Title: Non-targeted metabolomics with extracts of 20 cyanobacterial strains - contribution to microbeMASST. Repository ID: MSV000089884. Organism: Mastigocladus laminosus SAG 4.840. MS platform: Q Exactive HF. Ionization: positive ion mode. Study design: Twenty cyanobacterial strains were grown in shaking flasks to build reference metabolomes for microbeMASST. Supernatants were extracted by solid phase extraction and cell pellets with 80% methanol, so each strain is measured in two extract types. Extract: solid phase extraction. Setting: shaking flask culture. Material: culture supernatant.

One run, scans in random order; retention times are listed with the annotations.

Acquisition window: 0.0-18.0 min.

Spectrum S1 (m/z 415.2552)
MAJOR: [70.0658 [C4H8N+], 217.1182 [C9H17N2O4+]]
MODERATE: [72.0813 [C4H10N+]]
MINOR: [84.0811 [C5H10N+], 86.0971 [C5H12N+], 160.8235, 171.1489 [C9H19N2O+], 222.1935]
Annotation: Likely formula C19H34N4O6 ([M+H]+, ion C19H35N4O6+). Estimated probability 0.99. Elutes at 1.4 min.
Candidates for C19H34N4O6 [M+H]+, with the chance of each: CC(C)C(N)C(=O)NC(C(=O)N1CCCC1C(=O)NC(C(=O)O)C(C)O)C(C)C (in silico) 0.20 | something else 0.80

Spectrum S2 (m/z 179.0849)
MAJOR: [86.0606 [C4H8NO+], 115.0869 [C5H11N2O+]]
MODERATE: [90.0377 [C3H8NS+], 108.0481 [C3H10NOS+], 179.0848 [precursor]]
MINOR: [59.0498, 68.0501, 72.0452, 98.0605 [C5H8NO+], 100.0762, 114.0372, 116.0949, 132.0479, 143.0636, 144.0482, 150.0582, 161.0743, 162.0587]
Annotation: Composition C6H15N2O2S+; not identified further. Estimated probability 1.00. Elutes at 1.5 min.

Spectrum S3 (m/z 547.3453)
MAJOR: [173.1286 [C8H17N2O2+], 201.1233 [C9H17N2O3+]]
MODERATE: [72.0814 [C4H10N+], 84.0812 [C5H10N+], 86.0969 [C5H12N+], 129.1025 [C6H13N2O+], 147.1128 [C6H15N2O2+], 248.1606 [C10H22N3O4+], 347.2290 [C15H31N4O5+], 547.3453 [precursor]]
MINOR: [60.0451, 74.0605 [C3H8NO+], 101.1076, 128.1074 [C7H14NO+], 130.0860 [C6H12NO2+], 213.1224, 222.7929, 230.1498 [C10H20N3O3+], 300.1922 [C14H26N3O4+], 307.3762, 329.2180]
Annotation: Likely formula C24H46N6O8 ([M+H]+, ion C24H47N6O8+). Class: Carboxylic acids and derivatives. Estimated probability 0.99. Elutes at 1.2 min.

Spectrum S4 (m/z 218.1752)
MAJOR: [142.1227 [C8H16NO+]]
MODERATE: [118.0865 [C5H12NO2+], 218.1750 [precursor]]
MINOR: [56.0502 [C3H6N+], 57.0705, 70.0658, 72.0812, 78.0556 [C2H8NO2+], 84.0814, 85.0652, 86.0969, 120.0807 [C8H10N+], 123.1170, 162.1129, 166.9458, 175.1190, 184.9569, 194.9428, 212.9521]
Annotation: Composition C11H24NO3+; not identified further. Estimated probability 1.00. Elutes at 1.3 min.

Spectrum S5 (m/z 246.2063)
MAJOR: [102.0917 [C5H12NO+], 246.2064 [precursor]]
MODERATE: [62.0607 [C2H8NO+], 73.0290 [C3H5O2+], 106.0866 [C4H12NO2+], 146.1175 [C7H16NO2+]]
MINOR: [57.0705, 59.0499 [C3H7O+], 70.0658, 72.0814, 81.0704, 84.0813 [C5H10N+], 85.0653 [C5H9O+], 100.0760 [C5H10NO+], 103.0758 [C5H11O2+], 123.1170 [C9H15+], 128.1071, 129.0910 [C7H13O2+], 129.1025, 130.0864, 147.1129, 190.1440]
Annotation: Likely formula C13H27NO3 ([M+H]+, ion C13H28NO3+). Estimated probability 0.95. Elutes at 1.0 min.
Candidates for C13H27NO3 [M+H]+, with the chance of each: CC1(C)CC(O)CC(C)(C)N1CCOCCO (in silico) 0.18 | CC1(C)CC(OCCO)CC(C)(C)N1CCO 0.05 | CC(C)(O)CON1C(C)(C)CC(O)CC1(C)C 0.03 | something else 0.74

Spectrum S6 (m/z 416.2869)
MAJOR: [129.1024 [C6H13N2O+]]
MODERATE: [70.0657 [C4H8N+], 72.0814 [C4H10N+], 84.0814 [C5H10N+], 86.0969 [C5H12N+], 200.1391 [C9H18N3O2+]]
MINOR: [110.0721 [C5H8N3+], 112.0872 [C5H10N3+], 143.1174 [C7H15N2O+], 147.1124 [C6H15N2O2+], 155.8289, 183.1119, 183.1501 [C10H19N2O+], 198.1127, 217.1548 [C10H21N2O3+], 224.1999, 225.1715, 246.1806, 256.1648, 281.1968, 299.2067, 303.1750]
Annotation: Likely formula C19H37N5O5 ([M+H]+, ion C19H38N5O5+). Class: Polypeptides. Estimated probability 0.95. Elutes at 1.2 min.

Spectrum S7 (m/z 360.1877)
MAJOR: [86.0969 [C5H12N+], 143.1180 [C7H15N2O+]]
MODERATE: [75.0559 [C2H7N2O+], 145.0608 [C5H9N2O3+], 171.1130 [C8H15N2O2+], 172.0717 [C6H10N3O3+], 173.0557 [C6H9N2O4+]]
MINOR: [70.0658 [C4H8N+], 72.0814 [C4H10N+], 84.0452, 84.0814 [C5H10N+], 85.0399, 85.0845, 88.0398 [C3H6NO2+], 110.0237, 127.0502 [C5H7N2O2+], 129.1028 [C6H13N2O+], 130.1063, 155.0452 [C6H7N2O3+], 190.0823 [C6H12N3O4+], 219.2015, 303.3208]
Annotation: Likely formula C14H25N5O6 ([M+H]+, ion C14H26N5O6+). Class: Polypeptides. Estimated probability 0.99. Elutes at 1.2 min.

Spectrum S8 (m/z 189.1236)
MAJOR: [69.0705 [C5H9+], 114.0917 [C6H12NO+], 115.0757 [C6H11O2+]]
MODERATE: [97.0653 [C6H9O+], 132.1023 [C6H14NO2+], 171.0917]
MINOR: [57.0343 [C3H5O+], 59.0499 [C3H7O+], 71.0496, 72.0814, 75.0561, 79.0545 [C6H7+], 86.0970 [C5H12N+], 87.0561, 87.0814, 96.0814 [C6H10N+], 116.0713, 140.0706 [C7H10NO2+], 158.0814 [C7H12NO3+], 167.0544, 168.0562, 189.1222 [precursor]]
Annotation: Likely formula C8H16N2O3 ([M+H]+, ion C8H17N2O3+). Estimated probability 0.95. Elutes at 1.4 min.

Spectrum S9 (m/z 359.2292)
MAJOR: [86.0970 [C5H12N+]]
MODERATE: [72.0816 [C4H10N+], 199.1807 [C11H23N2O+]]
MINOR: [69.0707 [C5H9+], 70.0658 [C4H8N+], 84.0813 [C5H10N+], 102.9653, 129.1026 [C6H13N2O+], 130.0867, 133.0613 [C4H9N2O3+], 185.1660 [C10H21N2O+], 192.9119, 246.1579, 288.1963, 352.6669]
Annotation: Likely formula C16H30N4O5 ([M+H]+, ion C16H31N4O5+). Class: Polypeptides. Estimated probability 0.94. Elutes at 1.3 min.

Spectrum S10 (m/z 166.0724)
MAJOR: [166.0723 [precursor]]
MINOR: [109.0513 [C4H5N4+], 124.0507 [C5H6N3O+], 142.0612, 149.0458 [C6H5N4O+], 153.0406]
Annotation: Likely formula C6H7N5O ([M+H]+, ion C6H8N5O+). Estimated probability 0.99. Elutes at 1.2 min.
Candidates for C6H7N5O [M+H]+, with the chance of each: 7-MeG, Cn1cnc2nc(N)nc(O)c21 0.27 | something else 0.73

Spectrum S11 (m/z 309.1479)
MAJOR: [86.0606 [C4H8NO+], 115.0869 [C5H11N2O+], 179.0849 [C6H15N2O2S+]]
MODERATE: [90.0377 [C3H8NS+], 108.0481 [C3H10NOS+], 291.1373 [C12H23N2O4S+]]
MINOR: [86.0970, 98.0605 [C5H8NO+], 100.0758, 125.0711 [C6H9N2O+], 132.0479, 142.0864 [C7H12NO2+], 143.0638, 144.0475, 150.0583 [C5H12NO2S+], 157.1098, 161.0744 [C6H13N2OS+], 162.0589, 184.0969 [C9H14NO3+], 189.0689, 213.1230, 227.1391 [C11H19N2O3+]]
Annotation: Likely formula C12H24N2O5S ([M+H]+, ion C12H25N2O5S+). Class: Carboxylic acids and derivatives. Estimated probability 1.00. Elutes at 1.5 min.
